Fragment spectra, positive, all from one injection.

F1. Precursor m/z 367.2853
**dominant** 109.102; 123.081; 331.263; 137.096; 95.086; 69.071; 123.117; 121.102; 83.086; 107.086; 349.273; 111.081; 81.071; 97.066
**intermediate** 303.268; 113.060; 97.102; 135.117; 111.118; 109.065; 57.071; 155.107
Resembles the [M+H]+ spectrum of FA 18:2;O (m/z 297.2424); the precursor differs by +C4H6O. Formula C22H38O4, [M+H]+. The scaffold is a hypothesis. Observed at 11.4 min.
Peak assignments: 349.273 C22H37O3+ (loss of H2O); 331.263 C22H35O2+ (loss of 2 H2O); 155.107 C9H15O2+; 111.118 C8H15+; 111.081 C7H11O+; 109.102 C8H13+; 107.086 C8H11+; 97.102 C7H13+; 97.066 C6H9O+; 95.086 C7H11+; 83.086 C6H11+; 81.071 C6H9+; 69.071 C5H9+; 57.071 C4H9+

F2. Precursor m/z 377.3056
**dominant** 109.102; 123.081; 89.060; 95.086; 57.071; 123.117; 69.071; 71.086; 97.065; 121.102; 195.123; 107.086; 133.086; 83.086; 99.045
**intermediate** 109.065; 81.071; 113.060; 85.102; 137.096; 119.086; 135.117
Tentative composition C24H41O3+. Observed at 11.4 min.
Peak assignments: 119.086 C9H11+; 113.060 C6H9O2+; 109.102 C8H13+; 109.065 C7H9O+; 107.086 C8H11+; 99.045 C5H7O2+; 97.065 C6H9O+; 95.086 C7H11+; 85.102 C6H13+; 83.086 C6H11+; 81.071 C6H9+; 71.086 C5H11+; 69.071 C5H9+; 57.071 C4H9+

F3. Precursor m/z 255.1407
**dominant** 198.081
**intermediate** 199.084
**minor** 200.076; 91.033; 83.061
No annotation. Observed at 11.5 min.

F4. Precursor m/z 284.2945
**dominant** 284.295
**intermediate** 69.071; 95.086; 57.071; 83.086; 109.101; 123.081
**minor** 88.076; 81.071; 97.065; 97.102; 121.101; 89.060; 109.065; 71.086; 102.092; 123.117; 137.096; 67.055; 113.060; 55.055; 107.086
Likely formula C18H37NO ([M+H]+, ion C18H38NO+). Observed at 11.7 min.
Peak assignments: 284.295 C18H38NO+ precursor; 109.101 C8H13+; 107.086 C8H11+; 102.092 C5H12NO+; 97.102 C7H13+; 97.065 C6H9O+; 95.086 C7H11+; 88.076 C4H10NO+; 83.086 C6H11+; 81.071 C6H9+; 71.086 C5H11+; 69.071 C5H9+; 67.055 C5H7+; 57.071 C4H9+; 55.055 C4H7+

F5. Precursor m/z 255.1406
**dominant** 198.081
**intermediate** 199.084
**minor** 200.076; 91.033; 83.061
Not annotated. Observed at 11.7 min.

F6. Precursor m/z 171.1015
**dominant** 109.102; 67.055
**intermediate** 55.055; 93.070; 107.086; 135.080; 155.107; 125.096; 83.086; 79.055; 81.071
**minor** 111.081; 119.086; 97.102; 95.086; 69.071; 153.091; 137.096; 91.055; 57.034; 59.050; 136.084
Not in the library, but it fragments like FA 9:2 offset by +15.9949 = +O. That gives C9H14O3 ([M+H]+). Suggests an extra oxygen (hydroxylated or oxidized form). Treat the relationship as a lead only. Observed at 11.8 min.
Peak assignments: 153.091 C9H13O2+ (loss of H2O); 135.080 C9H11O+ (loss of 2 H2O); 111.081 C7H11O+ (loss of C2H4O2); 109.102 C8H13+ (loss of CH2O3); 107.086 C8H11+ (loss of CH2O2 + H2O); 95.086 C7H11+ (loss of C2H4O3); 93.070 C7H9+ (loss of C2H6O3); 91.055 C7H7+ (loss of C2H8O3); 83.086 C6H11+ (loss of C3H4O3); 81.071 C6H9+ (loss of C3H6O3); 79.055 C6H7+ (loss of C3H8O3); 69.071 C5H9+; 67.055 C5H7+; 59.050 C3H7O+; 57.034 C3H5O+; 55.055 C4H7+

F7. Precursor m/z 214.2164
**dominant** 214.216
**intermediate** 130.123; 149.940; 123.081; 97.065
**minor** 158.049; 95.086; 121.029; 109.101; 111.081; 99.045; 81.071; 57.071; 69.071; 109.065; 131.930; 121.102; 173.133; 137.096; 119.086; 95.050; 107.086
Likely formula C13H27NO ([M+H]+, ion C13H28NO+). Observed at 11.9 min.
Peak assignments: 214.216 C13H28NO+ precursor; 130.123 C7H16NO+ (loss of C6H12); 111.081 C7H11O+; 109.101 C8H13+; 107.086 C8H11+; 97.065 C6H9O+; 95.086 C7H11+; 81.071 C6H9+; 69.071 C5H9+; 57.071 C4H9+

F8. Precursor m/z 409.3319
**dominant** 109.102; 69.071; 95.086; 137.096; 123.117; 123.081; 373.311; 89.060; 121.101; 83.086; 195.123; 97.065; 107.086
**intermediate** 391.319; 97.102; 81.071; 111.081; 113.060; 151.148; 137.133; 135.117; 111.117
The ion is C25H45O4+. Observed at 12.0 min.
Peak assignments: 391.319 C25H43O3+ (loss of H2O); 373.311 C25H41O2+ (loss of 2 H2O); 151.148 C11H19+; 137.133 C10H17+; 113.060 C6H9O2+; 111.117 C8H15+; 111.081 C7H11O+; 109.102 C8H13+; 107.086 C8H11+; 97.102 C7H13+; 97.065 C6H9O+; 95.086 C7H11+; 83.086 C6H11+; 81.071 C6H9+; 69.071 C5H9+

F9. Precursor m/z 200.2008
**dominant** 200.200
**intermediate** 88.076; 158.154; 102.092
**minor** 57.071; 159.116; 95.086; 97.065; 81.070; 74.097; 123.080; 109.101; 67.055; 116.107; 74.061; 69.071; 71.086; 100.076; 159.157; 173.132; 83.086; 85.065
Likely formula C12H25NO ([M+H]+, ion C12H26NO+). Observed at 12.2 min.
Peak assignments: 200.200 C12H26NO+ precursor; 158.154 C9H20NO+ (loss of C3H6); 116.107 C6H14NO+ (loss of C6H12); 109.101 C8H13+ (loss of C4H13NO); 102.092 C5H12NO+ (loss of C7H14); 100.076 C5H10NO+; 97.065 C6H9O+; 95.086 C7H11+; 88.076 C4H10NO+; 85.065 C5H9O+; 83.086 C6H11+; 81.070 C6H9+; 74.097 C4H12N+; 74.061 C3H8NO+; 71.086 C5H11+; 69.071 C5H9+; 67.055 C5H7+; 57.071 C4H9+
Possible structures for C12H25NO [M+H]+ (probability): Dodecanamide, CCCCCCCCCCCC(N)=O: 0.26; N-propylnonanamide, CCCCCCCCC(=O)NCCC: 0.05; not listed: 0.69

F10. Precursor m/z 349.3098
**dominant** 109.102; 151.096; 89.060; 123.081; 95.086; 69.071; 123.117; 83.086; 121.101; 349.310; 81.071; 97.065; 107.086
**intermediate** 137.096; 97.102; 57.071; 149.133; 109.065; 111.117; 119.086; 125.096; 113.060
The ion is C23H41O2+. Observed at 12.4 min.
Peak assignments: 349.310 C23H41O2+ precursor; 149.133 C11H17+; 119.086 C9H11+; 113.060 C6H9O2+; 111.117 C8H15+; 109.102 C8H13+; 109.065 C7H9O+; 107.086 C8H11+; 97.102 C7H13+; 97.065 C6H9O+; 95.086 C7H11+; 83.086 C6H11+; 81.071 C6H9+; 69.071 C5H9+; 57.071 C4H9+

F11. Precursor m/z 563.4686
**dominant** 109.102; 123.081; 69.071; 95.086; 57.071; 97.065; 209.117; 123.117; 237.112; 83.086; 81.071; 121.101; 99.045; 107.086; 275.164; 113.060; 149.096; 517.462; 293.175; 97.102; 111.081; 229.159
The ion is C35H63O5+. Another ion of the same compound would help confirm this. Observed at 12.8 min.
Peak assignments: 517.462 C34H61O3+ (loss of CH2O2); 293.175 C17H25O4+; 275.164 C17H23O3+; 237.112 C13H17O4+; 229.159 C16H21O+; 209.117 C12H17O3+; 149.096 C10H13O+; 113.060 C6H9O2+; 111.081 C7H11O+; 109.102 C8H13+; 107.086 C8H11+; 99.045 C5H7O2+; 97.102 C7H13+; 97.065 C6H9O+; 95.086 C7H11+; 83.086 C6H11+; 81.071 C6H9+; 69.071 C5H9+; 57.071 C4H9+

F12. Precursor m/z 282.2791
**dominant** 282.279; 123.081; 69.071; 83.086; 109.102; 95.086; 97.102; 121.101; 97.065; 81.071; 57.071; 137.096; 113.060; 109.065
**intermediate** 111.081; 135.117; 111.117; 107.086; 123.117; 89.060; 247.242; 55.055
The ion is C18H36NO+. Possibly formed in the source. Observed at 13.2 min.
Peak assignments: 282.279 C18H36NO+ precursor; 247.242 C18H31+ (loss of H2O + NH3); 111.117 C8H15+; 111.081 C7H11O+; 109.102 C8H13+; 109.065 C7H9O+; 107.086 C8H11+; 97.102 C7H13+; 97.065 C6H9O+; 95.086 C7H11+; 83.086 C6H11+; 81.071 C6H9+; 69.071 C5H9+; 57.071 C4H9+; 55.055 C4H7+

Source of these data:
Method: laboratory 12
Run type: blank
Dataset: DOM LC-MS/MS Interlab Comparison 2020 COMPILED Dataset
